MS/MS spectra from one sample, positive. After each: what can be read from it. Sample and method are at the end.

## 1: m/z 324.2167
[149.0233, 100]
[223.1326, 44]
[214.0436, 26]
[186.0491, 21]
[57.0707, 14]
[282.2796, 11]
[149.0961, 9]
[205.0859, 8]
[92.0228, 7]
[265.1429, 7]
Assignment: Likely formula C18H26O4 ([M+NH4]+, ion C18H30NO4+). (p = 0.98). RT 2.9 min.
Fragment ions: m/z 223.1326 C13H19O3+ | m/z 149.0961 C10H13O+ | m/z 149.0233 C8H5O3+ | m/z 57.0707 C4H9+

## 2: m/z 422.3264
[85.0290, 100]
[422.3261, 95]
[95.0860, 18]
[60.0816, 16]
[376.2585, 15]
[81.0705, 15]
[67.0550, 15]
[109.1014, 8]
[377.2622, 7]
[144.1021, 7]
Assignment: The ion is C25H44NO4+. Likely class: Fatty Acyls. (p = 1.00). RT 2.9 min.
Fragment ions: m/z 422.3261 C25H44NO4+ (precursor) | m/z 144.1021 C7H14NO2+ | m/z 109.1014 C8H13+ | m/z 95.0860 C7H11+ | m/z 85.0290 C4H5O2+ | m/z 81.0705 C6H9+ | m/z 67.0550 C5H7+ | m/z 60.0816 C3H10N+

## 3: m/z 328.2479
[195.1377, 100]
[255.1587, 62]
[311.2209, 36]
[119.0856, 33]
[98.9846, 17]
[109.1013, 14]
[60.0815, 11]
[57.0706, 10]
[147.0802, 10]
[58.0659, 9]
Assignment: Likely formula C18H30O4 ([M+NH4]+, ion C18H34NO4+). (p = 0.94). RT 2.9 min.
Fragment ions: m/z 195.1377 C12H19O2+ | m/z 147.0802 C10H11O+ | m/z 119.0856 C9H11+ | m/z 109.1013 C8H13+ | m/z 57.0706 C4H9+

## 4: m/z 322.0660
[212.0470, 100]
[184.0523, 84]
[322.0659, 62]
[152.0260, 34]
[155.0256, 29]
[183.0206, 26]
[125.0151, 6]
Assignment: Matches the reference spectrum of Clopidogrel. Formula C16H16ClNO2S, ion [M+H]+, structure COC(=O)C(c1ccccc1Cl)N1CCc2sccc2C1. RT 2.9 min.
Fragment ions: m/z 322.0659 C16H17ClNO2S+ (precursor) | m/z 212.0470 C10H11ClNO2+ | m/z 184.0523 C9H11ClNO+ | m/z 183.0206 C9H8ClO2+ | m/z 155.0256 C8H8ClO+ | m/z 152.0260 C8H7ClN+ | m/z 125.0151 C7H6Cl+ chlorobenzyl

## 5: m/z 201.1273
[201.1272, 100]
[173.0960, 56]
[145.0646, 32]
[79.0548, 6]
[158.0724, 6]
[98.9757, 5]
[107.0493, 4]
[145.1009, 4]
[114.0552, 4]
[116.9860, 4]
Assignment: The ion is C14H17O+. (p = 0.94). RT 2.9 min.
Ranked candidates for C14H18O2 [M+H-H2O]+: 3-(4-ethoxyphenyl)cyclohex-2-en-1-ol, CCOc1ccc(C2=CC(O)CCC2)cc1 (0.14) | 6-(4-ethoxyphenyl)bicyclo[3.1.0]hexan-6-ol, CCOc1ccc(C2(O)C3CCCC32)cc1 (0.05) | 3-(3-ethoxyphenyl)cyclohex-2-en-1-ol, CCOc1cccc(C2=CC(O)CCC2)c1 (0.05) | cyclopenten-1-yl-(4-ethoxyphenyl)methanol, CCOc1ccc(C(O)C2=CCCC2)cc1 (0.04) | not listed (0.72)
Fragment ions: m/z 201.1272 C14H17O+ (precursor) | m/z 173.0960 C12H13O+ (loss of C2H4) | m/z 158.0724 C11H10O+• | m/z 145.1009 C11H13+ (loss of C3H4O) | m/z 145.0646 C10H9O+ (loss of C4H8) | m/z 107.0493 C7H7O+ (loss of C7H10) | m/z 79.0548 C6H7+

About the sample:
Organism: Homo sapiens
Mass spectrometer: Q-Exactive MS
Study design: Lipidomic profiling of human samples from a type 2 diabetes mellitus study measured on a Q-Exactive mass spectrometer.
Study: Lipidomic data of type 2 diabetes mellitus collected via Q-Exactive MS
Tags: metabolomics
Accession: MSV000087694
